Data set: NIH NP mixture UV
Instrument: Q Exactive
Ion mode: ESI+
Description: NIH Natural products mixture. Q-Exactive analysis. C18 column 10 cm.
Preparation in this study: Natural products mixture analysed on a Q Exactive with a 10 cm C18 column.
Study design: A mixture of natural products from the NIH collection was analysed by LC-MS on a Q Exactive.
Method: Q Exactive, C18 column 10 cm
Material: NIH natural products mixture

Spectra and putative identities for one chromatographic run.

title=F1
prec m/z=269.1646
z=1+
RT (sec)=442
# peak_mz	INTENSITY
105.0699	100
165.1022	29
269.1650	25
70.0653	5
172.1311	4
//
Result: C17H21N2O+; most likely C17H20N2O as [M+H]+. No structure assigned.
Fragment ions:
269.1650 C17H21N2O+ (precursor)
165.1022 C9H13N2O+
105.0699 C8H9+
70.0653 C4H8N+
Structure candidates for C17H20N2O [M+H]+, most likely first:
1,3-Diphenethylurea, O=C(NCCc1ccccc1)NCCc1ccccc1, p=0.10
not listed, p=0.90

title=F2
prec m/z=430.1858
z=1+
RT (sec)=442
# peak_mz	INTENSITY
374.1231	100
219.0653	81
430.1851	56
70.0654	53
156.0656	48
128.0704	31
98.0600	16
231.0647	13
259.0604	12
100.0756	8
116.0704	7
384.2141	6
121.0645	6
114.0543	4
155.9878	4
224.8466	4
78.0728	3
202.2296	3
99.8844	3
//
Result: [M+H]+ of C23H27NO7; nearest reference C1CC(C(=O)O)N(C(=O)COc2cc3c(c4oc(=O)c(C)c(C)c24)CCC(C)(C)O3)C1, or a close isomer.
Fragment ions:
430.1851 C23H28NO7+ (precursor)
374.1231 C19H20NO7+ (C4H8 lost)
259.0604 C14H11O5+
231.0647 C13H11O4+
219.0653 C12H11O4+
156.0656 C7H10NO3+
128.0704 C6H10NO2+
121.0645 C8H9O+
116.0704 C5H10NO2+
114.0543 C5H8NO2+
100.0756 C5H10NO+
98.0600 C5H8NO+

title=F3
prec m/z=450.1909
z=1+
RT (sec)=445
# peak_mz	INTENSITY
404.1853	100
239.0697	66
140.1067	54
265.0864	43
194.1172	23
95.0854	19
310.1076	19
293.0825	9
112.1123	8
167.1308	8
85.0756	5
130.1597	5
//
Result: CC(Oc1ccc2c(-c3ccccc3)cc(=O)oc2c1)C(=O)NCC1CCC(C(=O)O)CC1 or a close isomer (C26H27NO6, [M+H]+).
Fragment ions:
404.1853 C25H26NO4+ (CH2O2 lost)
310.1076 C18H16NO4+
265.0864 C17H13O3+
239.0697 C15H11O3+
194.1172 C11H16NO2+
140.1067 C8H14NO+
112.1123 C7H14N+
95.0854 C7H11+
Structure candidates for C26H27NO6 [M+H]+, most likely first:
CC(Oc1ccc2c(-c3ccccc3)cc(=O)oc2c1)C(=O)NCC1CCC(C(=O)O)CC1, p=0.41
CC(Oc1ccc2cc(-c3ccccc3)c(=O)oc2c1)C(=O)NCC1CCC(C(=O)O)CC1, p=0.33
not listed, p=0.26

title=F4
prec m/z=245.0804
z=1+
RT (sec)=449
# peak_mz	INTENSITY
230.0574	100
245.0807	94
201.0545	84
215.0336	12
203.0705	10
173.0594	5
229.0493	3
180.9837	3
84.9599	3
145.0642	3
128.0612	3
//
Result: C14H13O4+; most likely C14H12O4 as [M+H]+. No structure assigned.
Fragment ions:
245.0807 C14H13O4+ (precursor)
230.0574 C13H10O4+•
215.0336 C12H7O4+ (C2H6 lost)
203.0705 C12H11O3+ (C2H2O lost)
201.0545 C12H9O3+ (C2H4O lost)
173.0594 C11H9O2+ (C3H4O2 lost)
Structure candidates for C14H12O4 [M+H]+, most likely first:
4-methoxy-3,6-dimethylfuro[3,2-g]chromen-7-one, COc1c2cc(C)c(=O)oc2cc2occ(C)c12, p=0.06
5,7-dimethoxybenzo[f][1]benzofuran-4-ol, COc1cc(OC)c2c(O)c3ccoc3cc2c1, p=0.05
9-methoxy-4,7-dimethylfuro[3,2-g]chromen-5-one, COc1c2occc2c(C)c2c(=O)cc(C)oc12, p=0.04
not listed, p=0.85

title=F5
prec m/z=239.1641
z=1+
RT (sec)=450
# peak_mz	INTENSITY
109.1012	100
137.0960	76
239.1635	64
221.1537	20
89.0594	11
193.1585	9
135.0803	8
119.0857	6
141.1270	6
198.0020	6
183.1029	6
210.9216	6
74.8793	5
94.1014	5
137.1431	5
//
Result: The ion is C14H23O3+.
Fragment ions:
239.1635 C14H23O3+ (precursor)
221.1537 C14H21O2+ (H2O lost)
193.1585 C13H21O+ (CH2O2 lost)
141.1270 C9H17O+ (C5H6O2 lost)
137.0960 C9H13O+
135.0803 C9H11O+
119.0857 C9H11+
109.1012 C8H13+

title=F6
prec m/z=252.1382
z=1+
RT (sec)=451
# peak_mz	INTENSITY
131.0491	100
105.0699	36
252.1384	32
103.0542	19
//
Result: The ion is C17H18NO+.
Fragment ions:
252.1384 C17H18NO+ (precursor)
131.0491 C9H7O+
105.0699 C8H9+
103.0542 C8H7+

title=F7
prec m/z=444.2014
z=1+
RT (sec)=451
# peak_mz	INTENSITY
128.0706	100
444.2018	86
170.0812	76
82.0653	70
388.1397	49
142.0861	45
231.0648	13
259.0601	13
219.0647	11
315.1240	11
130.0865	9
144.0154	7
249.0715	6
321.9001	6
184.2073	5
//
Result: C24H29NO7, [M+H]+: Cc1c(C)c2c(OCC(=O)N3CCC(C(=O)O)CC3)cc3c(c2oc1=O)CCC(C)(C)O3 or an isomer (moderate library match).
Fragment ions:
444.2018 C24H30NO7+ (precursor)
388.1397 C20H22NO7+ (C4H8 lost)
259.0601 C14H11O5+
231.0648 C13H11O4+
219.0647 C12H11O4+
170.0812 C8H12NO3+
142.0861 C7H12NO2+
130.0865 C6H12NO2+
128.0706 C6H10NO2+

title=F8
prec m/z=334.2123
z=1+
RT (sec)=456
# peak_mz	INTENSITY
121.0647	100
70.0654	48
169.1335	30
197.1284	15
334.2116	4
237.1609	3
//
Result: C18H28N3O3+; most likely C18H27N3O3 as [M+H]+. No structure assigned.
Fragment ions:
334.2116 C18H28N3O3+ (precursor)
197.1284 C10H17N2O2+
169.1335 C9H17N2O+
121.0647 C8H9O+
70.0654 C4H8N+
Structure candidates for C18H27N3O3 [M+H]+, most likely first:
COc1ccccc1CNC(=O)C(NC(=O)C1CCCN1)C(C)C (in silico), p=0.15
not listed, p=0.85

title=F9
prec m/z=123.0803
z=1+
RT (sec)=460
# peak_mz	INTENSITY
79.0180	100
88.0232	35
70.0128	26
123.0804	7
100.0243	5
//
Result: C8H11O+; most likely C8H10O as [M+H]+. No structure assigned.
Fragment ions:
123.0804 C8H11O+ (precursor)
79.0180 C5H3O+ (C3H8 lost)
Structure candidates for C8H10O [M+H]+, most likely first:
4-Methylbenzyl alcohol, Cc1ccc(CO)cc1, p=0.26
not listed, p=0.74

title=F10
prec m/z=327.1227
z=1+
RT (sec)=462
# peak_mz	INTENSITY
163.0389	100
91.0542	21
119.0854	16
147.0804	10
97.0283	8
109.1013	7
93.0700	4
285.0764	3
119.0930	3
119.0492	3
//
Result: C19H18O5, seen as [M+H]+. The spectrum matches 7-[(E)-3-methyl-4-(4-methyl-5-oxo-2H-furan-2-yl)but-2-enoxy]chromen-2-one, CC(=CCOc1ccc2ccc(=O)oc2c1)CC1C=C(C)C(=O)O1 (MSI level 2).
Fragment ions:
163.0389 C9H7O3+ (*Oc1ccc2ccc(=O)oc2c1)
147.0804 C10H11O+
119.0854 C9H11+
109.1013 C8H13+
97.0283 C5H5O2+ (*C1C=C(C)C(=O)O1)
93.0700 C7H9+
91.0542 C7H7+

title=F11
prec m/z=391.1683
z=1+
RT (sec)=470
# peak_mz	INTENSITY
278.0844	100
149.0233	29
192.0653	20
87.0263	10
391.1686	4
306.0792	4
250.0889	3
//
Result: [M+H]+ of C20H26N2O4S; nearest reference C1CCCC1NC(=O)C1N2C(=O)c3c(ccc(OC)c3OC)C2SC1(C)C, or a close isomer.
Fragment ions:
391.1686 C20H27N2O4S+ (precursor)
278.0844 C14H16NO3S+
250.0889 C13H16NO2S+
192.0653 C10H10NO3+

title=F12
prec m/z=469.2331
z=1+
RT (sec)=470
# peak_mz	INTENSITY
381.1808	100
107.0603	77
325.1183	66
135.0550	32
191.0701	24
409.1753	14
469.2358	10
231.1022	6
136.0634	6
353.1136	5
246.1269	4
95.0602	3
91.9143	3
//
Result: C26H33N2O6+; most likely C26H32N2O6 as [M+H]+. No structure assigned.
Fragment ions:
469.2358 C26H33N2O6+ (precursor)
409.1753 C23H25N2O5+ (C3H8O lost)
381.1808 C22H25N2O4+ (C4H8O2 lost)
353.1136 C19H17N2O5+
325.1183 C18H17N2O4+
246.1269 C18H16N+
231.1022 C14H15O3+
191.0701 C11H11O3+
135.0550 C7H7N2O+
107.0603 C6H7N2+

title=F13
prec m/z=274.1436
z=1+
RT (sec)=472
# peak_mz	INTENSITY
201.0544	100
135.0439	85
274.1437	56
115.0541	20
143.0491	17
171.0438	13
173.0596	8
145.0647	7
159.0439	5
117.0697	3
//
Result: Piperlonguminine, C16H19NO3, [M+H]+, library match (level 2). SMILES CC(C)CNC(=O)C=CC=Cc1ccc2c(c1)OCO2.
Fragment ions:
274.1437 C16H20NO3+ (precursor)
201.0544 C12H9O3+ (*C(=O)C=CC=Cc1ccc2c(c1)OCO2)
173.0596 C11H9O2+ (*C=CC=Cc1ccc2c(c1)OCO2)
171.0438 C11H7O2+
159.0439 C10H7O2+
145.0647 C10H9O+
143.0491 C10H7O+
135.0439 C8H7O2+
117.0697 C9H9+
115.0541 C9H7+

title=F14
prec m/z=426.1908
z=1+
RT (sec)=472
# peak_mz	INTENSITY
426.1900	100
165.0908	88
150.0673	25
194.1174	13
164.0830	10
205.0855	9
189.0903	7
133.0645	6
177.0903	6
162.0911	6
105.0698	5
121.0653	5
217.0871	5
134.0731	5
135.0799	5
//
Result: C24H28NO6+; most likely C24H27NO6 as [M+H]+. No structure assigned. Likely class: Coumarins and derivatives.
Fragment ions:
426.1900 C24H28NO6+ (precursor)
205.0855 C12H13O3+
194.1174 C11H16NO2+
189.0903 C12H13O2+
177.0903 C11H13O2+
165.0908 C10H13O2+
164.0830 C10H12O2+•
162.0911 C10H12NO+
150.0673 C9H10O2+•
135.0799 C9H11O+
133.0645 C9H9O+
121.0653 C8H9O+
105.0698 C8H9+

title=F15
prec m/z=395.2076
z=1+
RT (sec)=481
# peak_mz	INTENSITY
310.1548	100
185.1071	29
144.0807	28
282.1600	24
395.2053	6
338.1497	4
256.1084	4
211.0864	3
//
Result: C22H26N4O3, [M+H]+: CC(C)C(C(=O)NC1CC1)N1C(=O)N2CCc3c([nH]c4ccccc34)C2(C)C1=O or an isomer (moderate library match).
Fragment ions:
395.2053 C22H27N4O3+ (precursor)
310.1548 C18H20N3O2+ (C4H7NO lost)
282.1600 C17H20N3O+
256.1084 C14H14N3O2+
211.0864 C13H11N2O+
185.1071 C12H13N2+
144.0807 C10H10N+

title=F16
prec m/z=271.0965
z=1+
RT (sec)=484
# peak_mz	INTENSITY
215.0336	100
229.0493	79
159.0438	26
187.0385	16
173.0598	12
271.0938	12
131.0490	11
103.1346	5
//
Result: C16H15O4+; most likely C16H14O4 as [M+H]+. No structure assigned.
Fragment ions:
271.0938 C16H15O4+ (precursor)
229.0493 C13H9O4+ (C3H6 lost)
215.0336 C12H7O4+ (C4H8 lost)
187.0385 C11H7O3+ (C5H8O lost)
173.0598 C11H9O2+ (C5H6O2 lost)
159.0438 C10H7O2+
131.0490 C9H7O+

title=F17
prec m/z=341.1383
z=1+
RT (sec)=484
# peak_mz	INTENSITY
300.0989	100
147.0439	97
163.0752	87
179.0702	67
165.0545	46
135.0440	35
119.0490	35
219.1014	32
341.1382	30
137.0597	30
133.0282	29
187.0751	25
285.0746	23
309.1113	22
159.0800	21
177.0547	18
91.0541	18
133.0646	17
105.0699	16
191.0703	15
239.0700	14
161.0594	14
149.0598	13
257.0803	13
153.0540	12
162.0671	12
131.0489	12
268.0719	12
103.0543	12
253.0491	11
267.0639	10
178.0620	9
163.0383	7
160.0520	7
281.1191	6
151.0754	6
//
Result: Tentative: Burchellin (C20H20O5, [M+H]+), C=CCC12C=C(OC)C(=O)C=C1OC(c1ccc3c(c1)OCO3)C2C, or a close isomer.
Fragment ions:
341.1382 C20H21O5+ (precursor)
300.0989 C17H16O5+•
257.0803 C15H13O4+ (C5H8O lost)
253.0491 C15H9O4+ (C5H12O lost)
239.0700 C15H11O3+
187.0751 C12H11O2+
179.0702 C10H11O3+
177.0547 C10H9O3+
165.0545 C9H9O3+
163.0752 C10H11O2+
163.0383 C9H7O3+
162.0671 C10H10O2+•
161.0594 C10H9O2+
159.0800 C11H11O+
151.0754 C9H11O2+
149.0598 C9H9O2+
147.0439 C9H7O2+
137.0597 C8H9O2+
135.0440 C8H7O2+
133.0282 C8H5O2+
119.0490 C8H7O+
103.0543 C8H7+

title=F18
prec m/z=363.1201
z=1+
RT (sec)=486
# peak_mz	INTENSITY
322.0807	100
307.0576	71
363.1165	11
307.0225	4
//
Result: C20H20NaO5+; most likely C20H20O5 as [M+Na]+. No structure assigned.
Fragment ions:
363.1165 C20H20NaO5+ (precursor)
322.0807 C17H15NaO5+•
307.0576 C16H12NaO5+ (C4H8 lost)
Structure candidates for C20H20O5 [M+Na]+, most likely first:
Burchellin, C=CCC12C=C(OC)C(=O)C=C1OC(c1ccc3c(c1)OCO3)C2C, p=0.17
C=CCC1(OC)C=C2C(=CC1=O)OC(c1ccc3c(c1)OCO3)C2C, p=0.10
C=CCOc1cc2c(cc1OC)C(C)C(c1ccc3c(c1)OCO3)O2, p=0.06
Denudadione C, C=CCC12C=C(OC)C(=O)C(C1=O)C(c1ccc3c(c1)OCO3)C2C, p=0.06
not listed, p=0.61
